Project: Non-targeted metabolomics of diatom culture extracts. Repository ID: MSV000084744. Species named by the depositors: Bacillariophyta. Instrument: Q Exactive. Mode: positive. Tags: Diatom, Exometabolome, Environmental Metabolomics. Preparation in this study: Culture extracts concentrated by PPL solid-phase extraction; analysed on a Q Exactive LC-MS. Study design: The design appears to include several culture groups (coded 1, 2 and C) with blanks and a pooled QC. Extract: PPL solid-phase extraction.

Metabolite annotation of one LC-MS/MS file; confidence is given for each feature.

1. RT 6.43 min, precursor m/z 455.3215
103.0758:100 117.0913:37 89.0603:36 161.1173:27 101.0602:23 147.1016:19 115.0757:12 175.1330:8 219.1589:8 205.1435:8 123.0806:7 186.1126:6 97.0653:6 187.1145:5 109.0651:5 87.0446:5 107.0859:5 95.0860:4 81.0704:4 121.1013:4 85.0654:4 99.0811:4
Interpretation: Composition C22H47O9+; not identified further. Estimated probability 0.97.
Peaks:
  219.1589 C11H23O4+
  205.1435 C10H21O4+
  175.1330 C9H19O3+
  161.1173 C8H17O3+
  147.1016 C7H15O3+
  117.0913 C6H13O2+
  115.0757 C6H11O2+
  109.0651 C7H9O+
  107.0859 C8H11+
  103.0758 C5H11O2+
  101.0602 C5H9O2+
  97.0653 C6H9O+
  95.0860 C7H11+
  89.0603 C4H9O2+
  87.0446 C4H7O2+
  85.0654 C5H9O+
  81.0704 C6H9+

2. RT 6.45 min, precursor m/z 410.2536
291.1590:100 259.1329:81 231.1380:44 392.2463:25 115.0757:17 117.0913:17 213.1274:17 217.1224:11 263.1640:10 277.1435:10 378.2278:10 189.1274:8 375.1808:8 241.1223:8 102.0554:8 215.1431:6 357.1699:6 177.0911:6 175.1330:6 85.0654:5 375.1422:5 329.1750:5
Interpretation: Composition C22H36NO6+; not identified further. Likely class: Prenol lipids. Estimated probability 0.98.
Peaks:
  378.2278 C21H32NO5+ (CH4O lost)
  329.1750 C20H25O4+ (C2H11NO2 lost)
  291.1590 C17H23O4+
  277.1435 C16H21O4+
  263.1640 C16H23O3+
  231.1380 C15H19O2+
  217.1224 C14H17O2+
  215.1431 C15H19O+
  213.1274 C15H17O+
  189.1274 C13H17O+
  177.0911 C11H13O2+
  175.1330 C9H19O3+
  117.0913 C6H13O2+
  115.0757 C6H11O2+
  85.0654 C5H9O+

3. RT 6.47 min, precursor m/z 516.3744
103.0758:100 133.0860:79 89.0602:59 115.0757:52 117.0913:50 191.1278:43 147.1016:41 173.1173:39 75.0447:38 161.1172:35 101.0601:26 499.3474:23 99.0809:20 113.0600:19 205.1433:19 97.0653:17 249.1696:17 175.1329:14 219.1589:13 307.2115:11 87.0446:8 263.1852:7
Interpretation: C24H54NO10+; most likely C24H50O10 as [M+NH4]+. No structure assigned. Likely class: Organooxygen compounds. Estimated probability 0.95.
Peaks:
  499.3474 C24H51O10+ (NH3 lost)
  263.1852 C13H27O5+
  249.1696 C12H25O5+
  219.1589 C11H23O4+
  205.1433 C10H21O4+
  191.1278 C9H19O4+
  175.1329 C9H19O3+
  173.1173 C9H17O3+
  161.1172 C8H17O3+
  147.1016 C7H15O3+
  133.0860 C6H13O3+
  117.0913 C6H13O2+
  115.0757 C6H11O2+
  113.0600 C6H9O2+
  103.0758 C5H11O2+
  101.0601 C5H9O2+
  99.0809 C6H11O+
  97.0653 C6H9O+
  89.0602 C4H9O2+
  87.0446 C4H7O2+
  75.0447 C3H7O2+

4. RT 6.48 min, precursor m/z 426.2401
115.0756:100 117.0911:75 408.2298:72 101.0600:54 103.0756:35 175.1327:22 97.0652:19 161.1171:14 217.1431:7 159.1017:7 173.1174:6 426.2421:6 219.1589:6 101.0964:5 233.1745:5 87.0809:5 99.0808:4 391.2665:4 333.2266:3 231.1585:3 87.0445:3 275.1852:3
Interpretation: Best formula C22H36NO5P as [M+H]+; not identified further.
Peaks:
  426.2421 C22H37NO5P+ precursor
  408.2298 C22H35NO4P+ (H2O lost)
  117.0911 C6H13O2+
  115.0756 C6H11O2+
  103.0756 C5H11O2+
  101.0964 C6H13O+
  101.0600 C5H9O2+
  99.0808 C6H11O+
  97.0652 C6H9O+
  87.0809 C5H11O+

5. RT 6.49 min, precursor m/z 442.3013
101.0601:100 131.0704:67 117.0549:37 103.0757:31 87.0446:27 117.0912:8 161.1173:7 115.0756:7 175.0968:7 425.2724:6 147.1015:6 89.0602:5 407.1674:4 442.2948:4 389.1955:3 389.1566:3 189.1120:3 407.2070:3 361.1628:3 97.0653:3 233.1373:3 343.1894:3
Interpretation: C20H44NO9+; most likely C20H40O9 as [M+NH4]+. No structure assigned. Estimated probability 0.91.
Peaks:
  175.0968 C8H15O4+
  161.1173 C8H17O3+
  147.1015 C7H15O3+
  131.0704 C6H11O3+
  117.0912 C6H13O2+
  117.0549 C5H9O3+
  115.0756 C6H11O2+
  103.0757 C5H11O2+
  101.0601 C5H9O2+
  89.0602 C4H9O2+
  87.0446 C4H7O2+
